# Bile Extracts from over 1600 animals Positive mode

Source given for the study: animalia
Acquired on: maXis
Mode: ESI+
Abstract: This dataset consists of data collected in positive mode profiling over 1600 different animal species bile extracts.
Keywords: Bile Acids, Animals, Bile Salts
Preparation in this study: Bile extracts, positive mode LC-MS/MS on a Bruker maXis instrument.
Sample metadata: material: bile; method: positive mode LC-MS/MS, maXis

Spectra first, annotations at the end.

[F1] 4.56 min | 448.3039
199.1488; I=35 (C15H19+) / 209.1339; I=52 (C16H17+) / 211.1490; I=38 (C16H19+)
213.1633; I=42 (C16H21+) / 225.1647; I=28 (C17H21+) / 227.1438; I=51 (C16H19O+)
319.2415; I=51 (C24H31+) / 337.2522; I=100 (C24H33O+) / 338.2558; I=29
412.2792; I=59
[F2] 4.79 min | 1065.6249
381.3141; I=16 (C27H41O+) / 399.3233; I=70 (C27H43O2+) / 400.3273; I=19
417.3345; I=45 (C27H45O3+) / 479.2812; I=97 / 480.2847; I=30
497.2917; I=100 / 498.2949; I=33 / 515.3022; I=20
533.3115; I=16
[F3] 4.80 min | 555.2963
104.1103; I=7 / 184.0742; I=36 / 400.3286; I=3
439.3160; I=16 / 440.3219; I=6 / 457.3292; I=48 (C27H46NaO4+ loss of H2O4S)
458.3317; I=13 / 475.3376; I=100 (C27H48NaO5+ loss of SO3) / 476.3435; I=31
477.3363; I=4

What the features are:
F1 (448.3039): The ion is C26H42NO5+. Class: Steroids and steroid derivatives.
F2 (1065.6249): The ion is C54H97O16S2+. Class: Steroids and steroid derivatives.
Chance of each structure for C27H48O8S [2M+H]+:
- 5b-Cyprinol sulfate, CC(CCCC(CO)COS(=O)(=O)O)C1CCC2C3C(O)CC4CC(O)CCC4(C)C3CC(O)C12C: 24%
- CC(CCCC(CO)COS(=O)(=O)O)C1CCC2C3C(O)CC4CC(O)CCC4(C)C3C(O)CC12C: 7%
- CC(CCCC(C)(O)COS(=O)(=O)O)C1CCC2C3C(O)CC4CC(O)CCC4(C)C3CC(O)C12C: 3%
- none of these: 66%
F3 (555.2963): [M+Na]+ of C27H48O8S; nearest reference CC(CCCC(C)(O)COS(=O)(=O)O)C1CCC2C3C(O)CC4CC(O)CCC4(C)C3CC(O)C12C, or a close isomer.
